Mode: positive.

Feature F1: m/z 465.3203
<465.3195, 100.0> <precursor>, <447.3092, 78.8> <C27H43O5+ (H2O lost)>, <299.2361, 78.3> <C21H31O+ (C6H14O5 lost)>, <85.0646, 52.9> <C5H9O+>, <113.0594, 46.5> <C6H9O2+>, <281.2256, 45.0>, <411.2882, 40.0> <C27H39O3+ (3 H2O lost)>, <269.1894, 29.9>, <429.2984, 25.4> <C27H41O4+ (2 H2O lost)>, <287.2000, 24.9> <C19H27O2+ (C8H18O4 lost)>, <187.1477, 18.6> <C14H19+>, <393.2775, 18.1> <C27H37O2+ (H8O4 lost)>, <173.1321, 15.2> <C13H17+>, <147.1165, 14.8> <C11H15+>, <389.2679, 14.7> <C24H37O4+ (C3H8O2 lost)>, <297.2205, 13.7>, <448.3126, 13.1>, <67.0542, 12.9> <C5H7+>, <251.1790, 12.5> <C19H23+>, <159.0801, 12.1> <C11H11O+>, <171.1164, 11.9> <C13H15+>, <300.2393, 10.4>, <95.0853, 10.1> <C7H11+>, <133.1009, 10.0> <C10H13+>, <159.1163, 9.5> <C12H15+>, <185.1322, 9.2> <C14H17+>, <107.0853, 8.5> <C8H11+>, <95.0490, 8.5> <C6H7O+>
ID: The ion is C27H45O6+. Likely class: Steroids and steroid derivatives. Estimated probability 1.00. Retention 276 s.

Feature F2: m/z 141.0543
<141.0544, 100.0> <precursor>, <95.0490, 15.5> <C6H7O+ (CH2O2 lost)>, <123.0438, 14.1> <C7H7O2+ (H2O lost)>, <55.0181, 8.3> <C3H3O+ (C4H6O2 lost)>, <67.0542, 4.2> <C5H7+ (C2H2O3 lost)>, <124.0473, 0.8>, <95.0854, 0.7>, <100.0393, 0.6>, <97.0647, 0.6>, <96.0520, 0.5>
ID: The ion is C7H9O3+. Estimated probability 1.00. Retention 283 s.

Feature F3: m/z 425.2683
<407.2568, 100.0> <C27H35O3+ (H2O lost)>, <425.2665, 64.9> <precursor>, <227.1426, 35.3> <C16H19O+ (C11H18O3 lost)>, <265.1583, 33.6> <C19H21O+ (C8H16O3 lost)>, <85.0646, 24.5> <C5H9O+>, <283.1686, 23.7> <C19H23O2+ (C8H14O2 lost)>, <311.1996, 22.4> <C21H27O2+ (C6H10O2 lost)>, <408.2604, 18.4>, <389.2460, 14.8> <C27H33O2+ (2 H2O lost)>, <121.0645, 12.9> <C8H9O+>, <123.0802, 12.6> <C8H11O+>, <113.0595, 11.6> <C6H9O2+>, <337.2156, 11.5> <C23H29O2+ (C4H8O2 lost)>, <247.1478, 10.5> <C19H19+ (C8H18O4 lost)>, <295.2047, 9.1> <C21H27O+ (C6H10O3 lost)>, <171.1164, 7.6> <C13H15+>, <179.1062, 7.3> <C11H15O2+>, <95.0854, 7.2> <C7H11+>, <67.0542, 6.7> <C5H7+>, <313.2161, 6.4> <C21H29O2+ (C6H8O2 lost)>, <173.0958, 6.3> <C12H13O+>, <157.1010, 6.1> <C12H13+>, <107.0853, 6.1> <C8H11+>, <165.0908, 5.9> <C10H13O2+>, <339.1946, 5.8> <C22H27O3+ (C5H10O lost)>, <97.0646, 5.8> <C6H9O+>, <119.0853, 5.5> <C9H11+>, <209.1320, 5.5> <C16H17+>
ID: The ion is C27H37O4+. Estimated probability 1.00. Retention 283 s.

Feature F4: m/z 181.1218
<181.1218, 100.0> <precursor>, <135.1166, 16.0> <C10H15+ (CH2O2 lost)>, <163.1113, 15.3> <C11H15O+ (H2O lost)>, <121.1010, 13.2> <C9H13+ (C2H4O2 lost)>, <163.0750, 11.7>, <107.0853, 10.0> <C8H11+ (C3H6O2 lost)>, <139.0387, 9.1>, <139.0751, 7.5> <C8H11O2+ (C3H6 lost)>, <95.0490, 7.1> <C6H7O+ (C5H10O lost)>, <120.0442, 7.1>, <93.0697, 6.5> <C7H9+ (C4H8O2 lost)>, <57.0701, 6.2> <C4H9+ (C7H8O2 lost)>, <135.0804, 5.7> <C9H11O+ (C2H6O lost)>, <95.0853, 5.7> <C7H11+ (C4H6O2 lost)>, <121.0646, 5.2> <C8H9O+ (C3H8O lost)>, <164.0697, 4.9>, <153.0908, 4.3> <C9H13O2+ (C2H4 lost)>, <115.0387, 4.1>, <97.0282, 4.0> <C5H5O2+ (C6H12 lost)>, <81.0697, 3.9> <C6H9+ (C5H8O2 lost)>, <138.0910, 3.9>, <124.0390, 3.8>, <145.1008, 3.6> <C11H13+ (2 H2O lost)>, <56.9650, 3.5>, <125.0230, 3.5>, <111.0803, 3.2> <C7H11O+ (C4H6O lost)>, <123.0801, 3.2> <C8H11O+ (C3H6O lost)>, <157.0573, 3.1>
ID: The ion is C11H17O2+. Estimated probability 1.00. Retention 280 s.

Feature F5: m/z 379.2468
<343.2258, 100.0> <C22H31O3+ (2 H2O lost)>, <189.1634, 99.3> <C14H21+ (C8H14O5 lost)>, <361.2370, 84.4> <C22H33O4+ (H2O lost)>, <123.0438, 81.3> <C7H7O2+>, <121.1010, 60.1> <C9H13+>, <95.0489, 56.8> <C6H7O+>, <155.0700, 52.4> <C8H11O3+>, <119.0853, 45.5> <C9H11+>, <109.1010, 42.0> <C8H13+>, <187.1478, 40.5> <C14H19+ (C8H16O5 lost)>, <311.1998, 35.4> <C21H27O2+ (CH8O3 lost)>, <147.1165, 35.1> <C11H15+>, <145.1009, 31.2> <C11H13+>, <133.1009, 27.8> <C10H13+>, <235.1321, 24.2> <C14H19O3+ (C8H16O2 lost)>, <293.1897, 21.4> <C21H25O+ (CH10O4 lost)>, <225.1269, 21.3>, <203.1427, 20.3> <C14H19O+ (C8H16O4 lost)>, <95.0854, 19.7> <C7H11+>, <107.0853, 19.6> <C8H11+>, <207.1741, 19.0> <C14H23O+ (C8H12O4 lost)>, <263.1635, 17.9> <C16H23O3+ (C6H12O2 lost)>, <344.2292, 17.7>, <343.1886, 17.4>, <379.2471, 17.2> <precursor>, <221.1532, 16.9> <C14H21O2+ (C8H14O3 lost)>, <125.0595, 16.8> <C7H9O2+>, <159.1165, 16.5> <C12H15+>
ID: The ion is C22H35O5+. Likely class: Prenol lipids. Estimated probability 1.00. Retention 279 s.

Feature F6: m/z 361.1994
<123.0437, 100.0> <C7H7O2+>, <343.1897, 81.4> <C21H27O4+ (H2O lost)>, <325.1790, 55.4> <C21H25O3+ (2 H2O lost)>, <95.0489, 53.0> <C6H7O+>, <203.1426, 43.0> <C14H19O+ (C7H10O4 lost)>, <134.0961, 42.9>, <315.1945, 38.7> <C20H27O3+ (CH2O2 lost)>, <297.1840, 38.5> <C20H25O2+ (CH2O2 + H2O lost)>, <361.1998, 36.2> <precursor>, <95.0853, 35.4> <C7H11+>, <145.1008, 34.3> <C11H13+>, <147.1165, 33.4> <C11H15+>, <121.1009, 31.8> <C9H13+>, <141.0543, 28.2> <C7H9O3+>, <119.0853, 26.9> <C9H11+>, <189.1634, 24.8> <C14H21+ (C7H8O5 lost)>, <175.1477, 23.7> <C13H19+ (C8H10O5 lost)>, <279.1735, 23.3> <C20H23O+ (CH6O4 lost)>, <187.1477, 23.1> <C14H19+ (C7H10O5 lost)>, <307.1684, 21.2> <C21H23O2+ (3 H2O lost)>, <109.1010, 20.8> <C8H13+>, <58.0653, 20.7>, <221.1524, 19.4> <C14H21O2+ (C7H8O3 lost)>, <343.2270, 18.6>, <185.1321, 18.5> <C14H17+ (C7H12O5 lost)>, <201.0906, 18.2> <C13H13O2+ (C8H16O3 lost)>, <133.1009, 18.1> <C10H13+>, <201.1270, 16.8> <C14H17O+ (C7H12O4 lost)>
ID: The ion is C21H29O5+. Likely class: Prenol lipids. Estimated probability 1.00. Retention 278 s.

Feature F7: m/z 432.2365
<432.2370, 100.0> <precursor>, <414.2267, 61.6> <C24H32NO5+ (H2O lost)>, <370.2003, 54.6> <C22H28NO4+ (C2H6O2 lost)>, <83.0490, 51.3> <C5H7O+>, <188.0551, 40.4> <C7H10NO5+>, <161.1322, 40.0> <C12H17+>, <105.0697, 35.5> <C8H9+>, <190.0860, 33.4> <C11H12NO2+>, <227.1789, 29.8> <C17H23+>, <126.0183, 27.5> <C5H4NO3+>, <368.2213, 27.5> <C23H30NO3+ (CH2O2 + H2O lost)>, <152.0340, 25.2> <C7H6NO3+>, <58.0653, 24.8> <C3H8N+>, <415.2304, 24.1>, <225.1635, 23.3> <C17H21+>, <140.0703, 23.2> <C7H10NO2+>, <102.0547, 22.8> <C4H8NO2+>, <159.1165, 22.3> <C12H15+>, <147.1166, 22.1> <C11H15+>, <170.0444, 20.9> <C7H8NO4+>, <171.1165, 19.7> <C13H15+>, <55.0545, 19.7> <C4H7+>, <208.0965, 18.0> <C11H14NO3+>, <173.1320, 17.7> <C13H17+>, <396.2158, 17.6> <C24H30NO4+ (2 H2O lost)>, <81.0698, 16.6> <C6H9+>, <84.0443, 16.4> <C4H6NO+>, <121.0646, 16.3> <C8H9O+>
ID: Ion C24H34NO6+, likely [M+H]+ of C24H33NO6; structure open. Estimated probability 0.98. Retention 285 s.

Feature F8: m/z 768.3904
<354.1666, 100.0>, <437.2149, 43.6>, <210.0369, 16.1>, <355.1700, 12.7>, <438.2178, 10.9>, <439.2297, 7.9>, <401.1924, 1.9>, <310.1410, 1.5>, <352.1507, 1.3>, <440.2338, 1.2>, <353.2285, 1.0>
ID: Unassigned. Retention 280 s.

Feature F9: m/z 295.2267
<277.2157, 100.0> <C18H29O2+ (H2O lost)>, <190.1222, 37.0>, <295.2289, 36.0> <precursor>, <95.0854, 35.0> <C7H11+>, <81.0697, 34.6> <C6H9+>, <99.0803, 31.9> <C6H11O+ (C12H20O2 lost)>, <67.0543, 31.4> <C5H7+>, <71.0854, 29.5> <C5H11+>, <107.0854, 28.8> <C8H11+ (C10H20O3 lost)>, <151.1115, 27.1> <C10H15O+ (C8H16O2 lost)>, <93.0698, 26.5> <C7H9+>, <109.1010, 26.5> <C8H13+ (C10H18O3 lost)>, <121.1010, 23.7> <C9H13+ (C9H18O3 lost)>, <83.0854, 21.9> <C6H11+>, <147.1164, 21.3> <C11H15+ (C7H16O3 lost)>, <135.1165, 19.6> <C10H15+ (C8H16O3 lost)>, <133.1010, 19.5> <C10H13+ (C8H18O3 lost)>, <97.1011, 19.0> <C7H13+ (C11H18O3 lost)>, <125.0957, 18.6> <C8H13O+ (C10H18O2 lost)>, <111.0802, 17.9> <C7H11O+ (C11H20O2 lost)>, <69.0699, 17.7> <C5H9+>, <161.1323, 17.7> <C12H17+ (C6H14O3 lost)>, <119.0855, 16.8> <C9H11+ (C9H20O3 lost)>, <105.0696, 16.1> <C8H9+ (C10H22O3 lost)>, <259.2053, 16.0> <C18H27O+ (2 H2O lost)>, <179.1426, 15.3> <C12H19O+ (C6H12O2 lost)>, <79.0541, 14.6> <C6H7+>, <163.1113, 14.3> <C11H15O+ (C7H16O2 lost)>
ID: The ion is C18H31O3+. Estimated probability 1.00. Retention 279 s.

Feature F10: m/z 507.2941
<247.1323, 100.0> <C15H19O3+>, <345.2050, 78.4> <C21H29O4+ (C7H14O4 lost)>, <127.0751, 44.1> <C7H11O2+>, <189.0907, 40.5> <C12H13O2+>, <219.1376, 25.7> <C14H19O2+>, <191.1063, 22.4> <C12H15O2+>, <217.1219, 14.3> <C14H17O2+>, <161.0957, 14.1> <C11H13O+>, <363.2158, 13.7> <C21H31O5+ (C7H12O3 lost)>, <81.0698, 11.5> <C6H9+>, <109.0646, 11.0> <C7H9O+>, <187.0750, 10.7> <C12H11O2+>, <346.2085, 9.6>, <327.1945, 9.0> <C21H27O3+ (C7H16O5 lost)>, <287.1639, 8.8> <C18H23O3+>, <275.1273, 8.6> <C16H19O4+>, <215.1063, 8.3> <C14H15O2+>, <248.1356, 7.7>, <191.1425, 7.1> <C13H19O+>, <201.1272, 6.9> <C14H17O+>, <71.0855, 6.8> <C5H11+>, <229.1218, 5.9> <C15H17O2+>, <392.0651, 5.7>, <189.1265, 5.4> <C13H17O+>, <448.1275, 4.8>, <305.1737, 4.5> <C18H25O4+>, <97.0646, 4.4> <C6H9O+>, <173.1323, 3.9>
ID: The ion is C28H43O8+. Estimated probability 0.94. Retention 283 s.

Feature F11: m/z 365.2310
<329.2102, 100.0> <C21H29O3+ (2 H2O lost)>, <347.2206, 66.3> <C21H31O4+ (H2O lost)>, <189.1634, 57.3> <C14H21+ (C7H12O5 lost)>, <123.0437, 43.5> <C7H7O2+>, <121.1009, 32.0> <C9H13+>, <311.1997, 30.6> <C21H27O2+ (3 H2O lost)>, <141.0544, 29.5> <C7H9O3+>, <221.1165, 24.9> <C13H17O3+ (C8H16O2 lost)>, <109.1010, 24.2> <C8H13+>, <147.1164, 22.8> <C11H15+>, <119.0853, 21.1> <C9H11+>, <95.0489, 19.8> <C6H7O+>, <187.1478, 17.5> <C14H19+ (C7H14O5 lost)>, <145.1009, 16.8> <C11H13+>, <133.1009, 14.0> <C10H13+>, <243.1376, 14.0>, <249.1475, 12.8> <C15H21O3+ (C6H12O2 lost)>, <330.2134, 11.9>, <365.2319, 11.3> <precursor>, <293.1891, 10.4> <C21H25O+ (H8O4 lost)>, <105.0696, 10.3> <C8H9+>, <203.1062, 10.3> <C13H15O2+ (C8H18O3 lost)>, <231.1372, 9.9> <C15H19O2+ (C6H14O3 lost)>, <225.1269, 9.8>, <201.1633, 9.2> <C15H21+ (C6H12O5 lost)>, <81.0697, 9.1> <C6H9+>, <95.0853, 9.1> <C7H11+>, <127.1113, 9.0> <C8H15O+>
ID: The ion is C21H33O5+. Estimated probability 1.00. Retention 275 s.

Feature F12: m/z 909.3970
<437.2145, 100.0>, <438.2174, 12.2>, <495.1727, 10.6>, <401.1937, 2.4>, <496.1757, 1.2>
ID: No annotation. Retention 277 s.

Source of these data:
Sample origin: Alternaria
Acquired on: Q Exactive
Study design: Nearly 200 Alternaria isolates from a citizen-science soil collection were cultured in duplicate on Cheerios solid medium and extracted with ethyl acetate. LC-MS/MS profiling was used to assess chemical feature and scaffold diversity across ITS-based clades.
Material: fungal culture extract
Method: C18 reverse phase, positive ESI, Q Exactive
Extract: ethyl acetate
Time: 3 weeks
Dataset: Chemical and Genetic Fungal Diversity
Repository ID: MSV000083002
